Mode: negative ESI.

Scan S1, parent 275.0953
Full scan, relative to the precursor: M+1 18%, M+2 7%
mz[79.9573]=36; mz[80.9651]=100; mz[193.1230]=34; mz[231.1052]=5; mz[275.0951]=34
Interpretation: Composition C12H19O5S-; not identified further. Estimated probability 1.00. Retention 246 s. CE 30.
Peak assignments: 80.9651 HO3S- | 193.1230 C12H17O2- | 231.1052 C11H19O3S- | 275.0951 precursor

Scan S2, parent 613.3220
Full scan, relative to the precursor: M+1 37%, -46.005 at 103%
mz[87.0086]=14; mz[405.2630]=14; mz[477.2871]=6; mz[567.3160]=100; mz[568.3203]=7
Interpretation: Composition C31H49O12-; not identified further. Class: Steroids and steroid derivatives. Estimated probability 1.00. Retention 253 s. CE 30.
Peak assignments: 87.0086 C3H3O3- | 405.2630 C24H37O5- | 567.3160 C30H47O10-

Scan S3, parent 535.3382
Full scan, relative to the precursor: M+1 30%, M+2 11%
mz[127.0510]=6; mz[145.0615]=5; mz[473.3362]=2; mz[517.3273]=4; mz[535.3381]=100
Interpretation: Gln-CA, CC(CCC(=O)NC(CCC(N)=O)C(=O)O)C1CCC2C3C(O)CC4CC(O)CCC4(C)C3CC(O)C12C or a close isomer (C29H48N2O7, [M-H]-). Class: Steroids and steroid derivatives. Estimated probability 1.00. Retention 259 s. CE 30.
Peak assignments: 127.0510 C5H7N2O2- | 145.0615 C5H9N2O3- | 473.3362 C28H45N2O4- | 517.3273 C29H45N2O6- | 535.3381 precursor

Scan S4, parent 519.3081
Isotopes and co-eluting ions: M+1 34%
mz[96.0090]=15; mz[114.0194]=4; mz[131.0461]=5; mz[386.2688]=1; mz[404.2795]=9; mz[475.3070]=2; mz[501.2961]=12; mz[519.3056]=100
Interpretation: Composition C28H43N2O7-; not identified further. Class: Steroids and steroid derivatives. Estimated probability 0.98. Retention 248 s. CE 30.
Peak assignments: 96.0090 C4H2NO2- | 114.0194 C4H4NO3- | 131.0461 C4H7N2O3- | 386.2688 C24H36NO3- | 404.2795 C24H38NO4- | 501.2961 C28H41N2O6- | 519.3056 precursor

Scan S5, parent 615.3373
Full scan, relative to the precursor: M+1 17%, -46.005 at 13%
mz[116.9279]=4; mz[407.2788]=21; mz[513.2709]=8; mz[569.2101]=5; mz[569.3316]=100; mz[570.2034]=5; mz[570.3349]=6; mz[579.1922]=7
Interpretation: Composition C31H51O12-; not identified further. Class: Steroids and steroid derivatives. Estimated probability 1.00. Retention 258 s. CE 30.
Peak assignments: 407.2788 C24H39O5- | 513.2709 C26H41O10- | 569.3316 C30H49O10-

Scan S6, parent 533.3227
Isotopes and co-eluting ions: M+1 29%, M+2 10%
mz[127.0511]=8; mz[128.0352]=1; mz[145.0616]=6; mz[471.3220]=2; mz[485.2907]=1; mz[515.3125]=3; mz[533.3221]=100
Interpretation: Likely formula C29H46N2O7 ([M-H]-, ion C29H45N2O7-). Class: Steroids and steroid derivatives. Estimated probability 0.97. Retention 249 s. CE 30.
Peak assignments: 127.0511 C5H7N2O2- | 128.0352 C5H6NO3- | 145.0616 C5H9N2O3- | 471.3220 C28H43N2O4- | 515.3125 C29H43N2O6- | 533.3221 precursor

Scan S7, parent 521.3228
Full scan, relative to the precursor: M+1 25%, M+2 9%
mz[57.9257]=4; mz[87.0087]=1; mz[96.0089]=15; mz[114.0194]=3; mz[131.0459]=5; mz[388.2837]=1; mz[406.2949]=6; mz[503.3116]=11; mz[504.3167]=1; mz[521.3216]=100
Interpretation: Composition C28H45N2O7-; not identified further. Class: Steroids and steroid derivatives. Estimated probability 0.97. Retention 258 s. CE 30.
Peak assignments: 87.0087 C3H3O3- | 96.0089 C4H2NO2- | 114.0194 C4H4NO3- | 131.0459 C4H7N2O3- | 406.2949 C24H40NO4- | 503.3116 C28H43N2O6- | 521.3216 precursor

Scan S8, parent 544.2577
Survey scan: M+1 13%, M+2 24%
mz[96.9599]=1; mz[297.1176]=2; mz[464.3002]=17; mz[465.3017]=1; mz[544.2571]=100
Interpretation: Likely formula C26H43NO9S ([M-H]-, ion C26H42NO9S-). Class: Steroids and steroid derivatives. Estimated probability 0.99. Retention 251 s. CE 30.
Peak assignments: 96.9599 HO4S- | 297.1176 C11H21O9- | 464.3002 C26H42NO6- | 544.2571 precursor

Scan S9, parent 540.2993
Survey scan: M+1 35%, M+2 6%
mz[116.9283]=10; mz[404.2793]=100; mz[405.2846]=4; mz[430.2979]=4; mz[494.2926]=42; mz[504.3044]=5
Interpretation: Composition C28H46NO7S-; not identified further. Class: Steroids and steroid derivatives. Estimated probability 0.96. Retention 252 s. CE 30.
Peak assignments: 404.2793 C24H38NO4- | 494.2926 C27H44NO5S-

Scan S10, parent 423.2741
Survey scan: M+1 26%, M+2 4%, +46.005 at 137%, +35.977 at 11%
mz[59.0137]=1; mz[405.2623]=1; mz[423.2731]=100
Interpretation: Composition C24H39O6-; not identified further. Estimated probability 0.99. Retention 253 s. CE 30.
Peak assignments: 59.0137 C2H3O2- | 423.2731 precursor

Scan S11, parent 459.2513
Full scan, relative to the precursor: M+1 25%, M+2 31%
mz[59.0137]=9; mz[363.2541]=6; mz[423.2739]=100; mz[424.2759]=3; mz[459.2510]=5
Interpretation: Likely formula C24H40O6 ([M+Cl]-, ion C24H40ClO6-). Class: Steroids and steroid derivatives. Estimated probability 0.93. Retention 249 s. CE 30.
Structure candidates for C24H40O6 [M+Cl]-, most likely first: CC(CCC(=O)O)C1CCC2C3C(O)C(O)C4CC(O)CCC4(C)C3CC(O)C12C (0.30) | CC(C(O)CC(=O)O)C1CCC2C3C(O)CC4CC(O)CCC4(C)C3CC(O)C12C (0.16) | 1beta-Hydroxycholic acid, CC(CCC(=O)O)C1CCC2C3C(O)CC4CC(O)CC(O)C4(C)C3CC(O)C12C (0.03) | not listed (0.51)
Peak assignments: 59.0137 C2H3O2- | 363.2541 C22H35O4- | 423.2739 C24H39O6- | 459.2510 precursor

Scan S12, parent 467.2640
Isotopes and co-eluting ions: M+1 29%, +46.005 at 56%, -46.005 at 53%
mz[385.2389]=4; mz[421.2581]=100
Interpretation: Composition C25H39O8-; not identified further. Estimated probability 1.00. Retention 254 s. CE 30.
Peak assignments: 421.2581 C24H37O6-

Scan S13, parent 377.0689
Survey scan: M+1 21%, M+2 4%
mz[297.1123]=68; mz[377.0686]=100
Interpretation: Likely formula C18H18O7S ([M-H]-, ion C18H17O7S-). Estimated probability 0.96. Retention 256 s. CE 30.
Peak assignments: 297.1123 C18H17O4- | 377.0686 precursor

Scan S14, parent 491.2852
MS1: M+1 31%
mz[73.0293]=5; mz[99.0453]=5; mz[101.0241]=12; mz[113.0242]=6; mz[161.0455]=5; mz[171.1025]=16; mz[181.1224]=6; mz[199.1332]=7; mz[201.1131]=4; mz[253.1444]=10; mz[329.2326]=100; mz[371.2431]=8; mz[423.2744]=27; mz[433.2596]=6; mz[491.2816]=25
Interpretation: Composition C24H43O10-; not identified further. Class: Fatty Acyls. Estimated probability 1.00. Retention 248 s. CE 30.
Peak assignments: 73.0293 C3H5O2- | 99.0453 C5H7O2- | 101.0241 C4H5O3- | 113.0242 C5H5O3- | 161.0455 C6H9O5- | 171.1025 C9H15O3- | 181.1224 C11H17O2- | 199.1332 C11H19O3- | 201.1131 C10H17O4- | 253.1444 C14H21O4- | 329.2326 C18H33O5- | 371.2431 C20H35O6- | 491.2816 precursor

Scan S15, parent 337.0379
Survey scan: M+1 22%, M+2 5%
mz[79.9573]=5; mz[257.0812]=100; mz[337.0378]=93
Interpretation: Likely formula C15H14O7S ([M-H]-, ion C15H13O7S-). Estimated probability 0.98. Retention 245 s. CE 30.
Peak assignments: 257.0812 C15H13O4- | 337.0378 precursor

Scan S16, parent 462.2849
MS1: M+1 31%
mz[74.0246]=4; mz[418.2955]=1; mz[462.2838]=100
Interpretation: Likely formula C26H41NO6 ([M-H]-, ion C26H40NO6-). Class: Steroids and steroid derivatives. Estimated probability 0.98. Retention 259 s. CE 30.
Peak assignments: 74.0246 C2H4NO2- | 418.2955 C25H40NO4- | 462.2838 precursor

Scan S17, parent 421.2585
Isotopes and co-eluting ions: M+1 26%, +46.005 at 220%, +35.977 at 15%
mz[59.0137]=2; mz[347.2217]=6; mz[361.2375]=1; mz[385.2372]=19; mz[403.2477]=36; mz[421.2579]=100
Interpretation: Composition C24H37O6-; not identified further. Estimated probability 0.99. Retention 251 s. CE 30.
Peak assignments: 59.0137 C2H3O2- | 347.2217 C21H31O4- | 385.2372 C24H33O4- | 403.2477 C24H35O5- | 421.2579 precursor

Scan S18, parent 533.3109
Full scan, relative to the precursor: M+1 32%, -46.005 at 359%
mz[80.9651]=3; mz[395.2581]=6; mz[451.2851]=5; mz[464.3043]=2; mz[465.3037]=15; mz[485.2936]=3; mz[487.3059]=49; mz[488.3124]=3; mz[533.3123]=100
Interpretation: Composition C30H45O8-; not identified further. Estimated probability 0.99. Retention 257 s. CE 30.
Peak assignments: 395.2581 C26H35O3- | 451.2851 C29H39O4- | 487.3059 C29H43O6- | 533.3123 precursor

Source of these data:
Source: Mus musculus
Acquired on: Thermo Orbitrap Exploris 120
Sample: extract: 80% methanol-water; material: ileal contents; dose: 12 mg/kg; treatment: sodium fluoride (gavage); strain: C57BL/6J; time: 8 weeks
Title: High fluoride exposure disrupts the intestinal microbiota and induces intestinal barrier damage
